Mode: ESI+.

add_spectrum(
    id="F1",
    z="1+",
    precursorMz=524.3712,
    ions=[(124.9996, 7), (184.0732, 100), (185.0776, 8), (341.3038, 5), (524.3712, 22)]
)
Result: Peaks explained: 341.3038 C21H41O3+, 184.0732 C5H15NO4P+, 124.9996 C2H6O4P+. Level 3: LPC 18:0 | C26H54NO7P | [M+H]+. Branching and the place of the chain on the backbone are not determined. Observed at 468 s.

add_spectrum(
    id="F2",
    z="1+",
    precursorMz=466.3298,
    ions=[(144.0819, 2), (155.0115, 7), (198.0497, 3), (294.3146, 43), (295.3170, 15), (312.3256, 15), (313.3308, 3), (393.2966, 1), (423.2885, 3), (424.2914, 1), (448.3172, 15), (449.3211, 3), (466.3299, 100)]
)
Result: Ion C23H49NO6P+, likely [M+H]+ of C23H48NO6P; structure open. Likely class: Glycerophospholipids. Estimated probability 0.97. Observed at 487 s.
Possible structures for C23H48NO6P [M+H]+ (probability): CCCCCCCCC=CCCCCCCCCNCCOP(=O)(O)OCC(O)CO (in silico) 0.09; not listed 0.91

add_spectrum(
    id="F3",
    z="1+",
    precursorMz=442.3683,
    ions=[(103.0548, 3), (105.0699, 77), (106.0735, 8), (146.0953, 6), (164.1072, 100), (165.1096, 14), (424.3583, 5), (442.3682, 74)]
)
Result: Fragments: 424.3583 C29H46NO+, 164.1072 C10H14NO+, 146.0953 C10H12N+, 105.0699 C8H9+. Best formula C29H47NO2 as [M+H]+; not identified further. Observed at 490 s.

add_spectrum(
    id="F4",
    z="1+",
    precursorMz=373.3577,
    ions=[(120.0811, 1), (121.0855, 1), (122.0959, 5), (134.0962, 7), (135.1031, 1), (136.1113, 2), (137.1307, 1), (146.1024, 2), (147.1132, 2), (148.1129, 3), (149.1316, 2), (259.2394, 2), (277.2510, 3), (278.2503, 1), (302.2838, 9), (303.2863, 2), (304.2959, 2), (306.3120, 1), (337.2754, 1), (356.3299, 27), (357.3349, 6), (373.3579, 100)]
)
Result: Fragments: 356.3299 C25H42N+, 302.2838 C21H36N+, 149.1316 C11H17+, 136.1113 C9H14N+, 134.0962 C9H12N+, 122.0959 C8H12N+. The ion is C25H45N2+. Estimated probability 0.99. Observed at 497 s.

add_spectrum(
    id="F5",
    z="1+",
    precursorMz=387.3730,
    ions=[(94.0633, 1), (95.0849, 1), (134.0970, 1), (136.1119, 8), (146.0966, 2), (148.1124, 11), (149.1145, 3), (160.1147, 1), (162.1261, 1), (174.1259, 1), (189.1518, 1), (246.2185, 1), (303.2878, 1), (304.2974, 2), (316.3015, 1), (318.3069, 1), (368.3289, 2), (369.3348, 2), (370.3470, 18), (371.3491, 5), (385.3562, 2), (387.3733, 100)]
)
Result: Fragments: 370.3470 C26H44N+, 148.1124 C10H14N+, 136.1119 C9H14N+. The ion is C26H47N2+. Estimated probability 0.92. Observed at 514 s.

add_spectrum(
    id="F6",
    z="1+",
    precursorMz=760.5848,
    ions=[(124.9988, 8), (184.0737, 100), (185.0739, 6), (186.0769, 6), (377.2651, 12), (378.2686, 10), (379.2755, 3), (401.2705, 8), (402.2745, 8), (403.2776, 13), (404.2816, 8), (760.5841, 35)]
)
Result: Assigned ions: 402.2745 C21H41NO4P+, 184.0737 C5H15NO4P+, 124.9988 C2H6O4P+. Fragments are those of a phosphatidylcholine. Mass fits PC 34:1, C42H82NO8P, as [M+H]+. Sum composition; the individual chains are not resolved. Observed at 522 s.

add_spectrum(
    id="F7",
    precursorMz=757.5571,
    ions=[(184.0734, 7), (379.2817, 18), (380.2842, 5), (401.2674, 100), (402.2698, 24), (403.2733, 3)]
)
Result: Not annotated. Observed at 550 s.

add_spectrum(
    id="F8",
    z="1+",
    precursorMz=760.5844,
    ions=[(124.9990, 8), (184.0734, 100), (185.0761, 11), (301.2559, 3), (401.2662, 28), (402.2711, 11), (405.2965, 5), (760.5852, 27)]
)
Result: Assigned ions: 184.0734 C5H15NO4P+, 124.9990 C2H6O4P+. phosphatidylcholine; PC 34:1; C42H82NO8P; [M+H]+. Observed at 554 s.

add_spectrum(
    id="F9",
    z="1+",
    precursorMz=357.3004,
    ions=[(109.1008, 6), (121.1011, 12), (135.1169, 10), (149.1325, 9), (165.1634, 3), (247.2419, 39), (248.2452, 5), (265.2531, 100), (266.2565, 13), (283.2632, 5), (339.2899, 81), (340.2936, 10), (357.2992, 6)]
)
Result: Assigned ions: 339.2899 C21H39O3+, 265.2531 C18H33O+. MG 18:1, C21H40O4, [M+H]+ (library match). Observed at 559 s.

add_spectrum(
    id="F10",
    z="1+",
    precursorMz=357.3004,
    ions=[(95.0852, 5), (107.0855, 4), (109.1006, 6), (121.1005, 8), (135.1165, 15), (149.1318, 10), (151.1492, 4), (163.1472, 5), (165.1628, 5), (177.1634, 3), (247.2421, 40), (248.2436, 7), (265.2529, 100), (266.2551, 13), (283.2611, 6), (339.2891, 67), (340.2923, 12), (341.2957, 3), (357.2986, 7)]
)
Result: Lipid MG 18:1 (C21H40O4, [M+H]+), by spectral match. Double-bond position and branching are not determined. Class: monoacylglycerol. Observed at 561 s.

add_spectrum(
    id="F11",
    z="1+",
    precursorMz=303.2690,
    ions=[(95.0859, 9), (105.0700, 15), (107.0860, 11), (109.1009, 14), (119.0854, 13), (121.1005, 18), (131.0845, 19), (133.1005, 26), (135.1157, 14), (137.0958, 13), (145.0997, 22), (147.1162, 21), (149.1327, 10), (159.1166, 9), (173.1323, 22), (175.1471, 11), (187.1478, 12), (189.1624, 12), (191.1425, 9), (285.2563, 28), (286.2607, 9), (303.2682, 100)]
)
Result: Fragments: 285.2563 C21H33+, 173.1323 C13H17+, 133.1005 C10H13+. The ion is C21H35O+. Estimated probability 0.99. Observed at 570 s.

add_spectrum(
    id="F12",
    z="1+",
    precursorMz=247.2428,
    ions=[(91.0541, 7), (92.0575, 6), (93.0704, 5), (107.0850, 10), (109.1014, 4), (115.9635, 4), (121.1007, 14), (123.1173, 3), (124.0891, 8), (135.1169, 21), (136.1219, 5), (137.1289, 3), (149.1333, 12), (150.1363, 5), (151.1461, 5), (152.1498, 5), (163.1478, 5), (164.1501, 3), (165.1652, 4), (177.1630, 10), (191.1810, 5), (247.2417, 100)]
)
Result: Fragments: 177.1630 C13H21+, 135.1169 C10H15+, 121.1007 C9H13+, 107.0850 C8H11+, 93.0704 C7H9+, 91.0541 C7H7+. The ion is C18H31+. Estimated probability 1.00. Observed at 572 s.

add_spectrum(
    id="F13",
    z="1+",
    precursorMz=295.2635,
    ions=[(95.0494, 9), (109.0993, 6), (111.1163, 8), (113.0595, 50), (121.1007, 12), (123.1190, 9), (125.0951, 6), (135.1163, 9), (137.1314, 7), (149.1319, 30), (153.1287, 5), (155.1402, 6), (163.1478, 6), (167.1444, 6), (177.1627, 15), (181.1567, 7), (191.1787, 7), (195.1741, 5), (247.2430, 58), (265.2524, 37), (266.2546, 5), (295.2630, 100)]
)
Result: Assigned ions: 247.2430 C18H31+, 113.0595 C6H9O2+. The ion is C19H35O2+. Estimated probability 0.99. Observed at 580 s.

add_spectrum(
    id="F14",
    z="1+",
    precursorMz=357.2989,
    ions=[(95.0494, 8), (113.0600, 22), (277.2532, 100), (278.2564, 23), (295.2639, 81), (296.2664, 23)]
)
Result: Fragment formulas: 295.2639 C19H35O2+, 277.2532 C19H33O+. Tentative composition C21H41O4+. Estimated probability 0.67. Observed at 581 s.

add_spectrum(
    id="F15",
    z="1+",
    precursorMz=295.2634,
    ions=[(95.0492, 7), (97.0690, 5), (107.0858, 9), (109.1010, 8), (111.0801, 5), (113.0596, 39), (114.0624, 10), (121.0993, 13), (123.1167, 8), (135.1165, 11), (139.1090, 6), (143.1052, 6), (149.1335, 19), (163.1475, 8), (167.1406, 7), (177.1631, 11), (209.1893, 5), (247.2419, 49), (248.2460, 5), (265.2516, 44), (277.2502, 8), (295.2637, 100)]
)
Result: Peaks explained: 265.2516 C18H33O+, 247.2419 C18H31+, 177.1631 C13H21+, 113.0596 C6H9O2+. The ion is C19H35O2+. Estimated probability 0.99. Observed at 582 s.

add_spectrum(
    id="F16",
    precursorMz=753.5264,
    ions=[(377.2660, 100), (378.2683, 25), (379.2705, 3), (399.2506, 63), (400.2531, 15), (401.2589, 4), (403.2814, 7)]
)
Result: No confident match or formula. Observed at 582 s.

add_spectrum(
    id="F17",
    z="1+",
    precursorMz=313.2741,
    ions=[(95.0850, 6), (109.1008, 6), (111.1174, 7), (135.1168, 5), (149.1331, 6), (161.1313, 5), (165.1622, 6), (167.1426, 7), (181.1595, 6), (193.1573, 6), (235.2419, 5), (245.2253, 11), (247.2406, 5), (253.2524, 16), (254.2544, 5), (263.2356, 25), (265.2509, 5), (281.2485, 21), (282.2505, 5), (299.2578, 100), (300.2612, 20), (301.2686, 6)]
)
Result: Peaks explained: 299.2578 C18H35O3+, 281.2485 C18H33O2+, 263.2356 C18H31O+, 253.2524 C17H33O+. Ion C19H37O3+, likely [M+H]+ of C19H36O3; structure open. Likely class: Fatty Acyls. Estimated probability 0.91. Observed at 584 s.
Possible structures for C19H36O3 [M+H]+ (probability): Methyl 10-oxooctadecanoate, CCCCCCCCC(=O)CCCCCCCCC(=O)OC 0.44; not listed 0.56

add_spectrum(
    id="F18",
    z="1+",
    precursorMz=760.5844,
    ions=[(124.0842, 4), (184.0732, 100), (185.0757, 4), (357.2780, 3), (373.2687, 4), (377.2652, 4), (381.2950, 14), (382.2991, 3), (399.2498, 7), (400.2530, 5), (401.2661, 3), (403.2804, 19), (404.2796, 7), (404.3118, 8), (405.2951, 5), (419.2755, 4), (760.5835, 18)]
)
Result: Peaks explained: 404.2796 C24H38NO4+, 399.2498 C18H40O7P+, 184.0732 C5H15NO4P+. PC 34:1, C42H82NO8P, [M+H]+; phosphatidylcholine by its class-specific fragments. Sum composition; the individual chains are not resolved. Observed at 585 s.

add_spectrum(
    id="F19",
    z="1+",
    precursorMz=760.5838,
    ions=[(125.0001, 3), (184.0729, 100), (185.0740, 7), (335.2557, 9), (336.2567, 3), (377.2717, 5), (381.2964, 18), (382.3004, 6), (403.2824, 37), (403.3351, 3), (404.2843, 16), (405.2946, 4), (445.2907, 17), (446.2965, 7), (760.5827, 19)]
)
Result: Fragment formulas: 403.2824 C25H39O4+, 184.0729 C5H15NO4P+. [M+H]+ of PC 34:1, C42H82NO8P (rule-based lipid annotation). Only the total of carbons and double bonds is known. Observed at 588 s.

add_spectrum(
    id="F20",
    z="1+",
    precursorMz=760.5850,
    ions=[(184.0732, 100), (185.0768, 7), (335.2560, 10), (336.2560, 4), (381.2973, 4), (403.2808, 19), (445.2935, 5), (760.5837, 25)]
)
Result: Peaks explained: 445.2935 C20H46O8P+, 381.2973 C23H41O4+, 335.2560 C21H35O3+, 184.0732 C5H15NO4P+. phosphatidylcholine; PC 34:1; C42H82NO8P; [M+H]+. Only the total of carbons and double bonds is known. Observed at 590 s.

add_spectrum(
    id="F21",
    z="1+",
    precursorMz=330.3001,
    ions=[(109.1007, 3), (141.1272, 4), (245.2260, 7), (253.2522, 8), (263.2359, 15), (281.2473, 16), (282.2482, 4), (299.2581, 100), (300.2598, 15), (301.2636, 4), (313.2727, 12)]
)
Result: Ion C19H40NO3+, likely [M+NH4]+ of C19H36O3; structure open. Likely class: Fatty Acyls. Estimated probability 0.97. Observed at 590 s.
Possible structures for C19H36O3 [M+NH4]+ (probability): Methyl 10-oxooctadecanoate, CCCCCCCCC(=O)CCCCCCCCC(=O)OC 0.26; Methyl 12-oxooctadecanoate, CCCCCCC(=O)CCCCCCCCCCC(=O)OC 0.05; Methyl 9-oxooctadecanoate, CCCCCCCCCC(=O)CCCCCCCC(=O)OC 0.03; not listed 0.66

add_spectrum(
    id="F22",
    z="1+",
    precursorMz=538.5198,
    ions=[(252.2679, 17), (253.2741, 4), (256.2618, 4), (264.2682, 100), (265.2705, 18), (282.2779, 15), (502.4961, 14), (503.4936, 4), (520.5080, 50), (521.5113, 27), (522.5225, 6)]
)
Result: Fragment formulas: 520.5080 C34H66NO2+, 264.2682 C18H34N+, 252.2679 C17H34N+. ceramide; Cer 18:1;O2/16:0; C34H67NO3; [M+H]+. Observed at 591 s.

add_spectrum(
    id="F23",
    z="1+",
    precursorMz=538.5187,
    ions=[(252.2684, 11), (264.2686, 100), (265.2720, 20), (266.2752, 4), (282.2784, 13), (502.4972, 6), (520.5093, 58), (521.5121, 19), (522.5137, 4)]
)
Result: Assigned ions: 520.5093 C34H66NO2+, 502.4972 C34H64NO+, 282.2784 C18H36NO+, 264.2686 C18H34N+, 252.2684 C17H34N+. [M+H]+ of Cer 18:1;O2/16:0, C34H67NO3 (rule-based lipid annotation). Double-bond positions are not determined. Observed at 597 s.

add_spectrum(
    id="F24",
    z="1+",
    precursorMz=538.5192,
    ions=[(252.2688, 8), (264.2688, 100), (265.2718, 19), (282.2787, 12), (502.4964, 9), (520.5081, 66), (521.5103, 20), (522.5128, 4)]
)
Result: Fragment formulas: 520.5081 C34H66NO2+, 502.4964 C34H64NO+, 282.2787 C18H36NO+, 264.2688 C18H34N+, 252.2688 C17H34N+. Level 3: Cer 18:1;O2/16:0 | C34H67NO3 | [M+H]+. Observed at 601 s.

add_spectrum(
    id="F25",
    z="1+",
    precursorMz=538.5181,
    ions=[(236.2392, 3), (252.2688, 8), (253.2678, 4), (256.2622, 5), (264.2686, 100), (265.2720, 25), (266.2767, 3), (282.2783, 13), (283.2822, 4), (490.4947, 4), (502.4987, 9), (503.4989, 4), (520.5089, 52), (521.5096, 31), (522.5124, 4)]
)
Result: Assigned ions: 520.5089 C34H66NO2+, 264.2686 C18H34N+. Level 3: Cer 18:1;O2/16:0 | C34H67NO3 | [M+H]+. Observed at 602 s.

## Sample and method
Species: Homo sapiens
Acquired on: maXis
Study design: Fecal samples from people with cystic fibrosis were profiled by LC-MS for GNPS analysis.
Material: feces
Clinical group: cystic fibrosis
Study: CF Fecal study
Tags: cystic fibrosis, fecal
MassIVE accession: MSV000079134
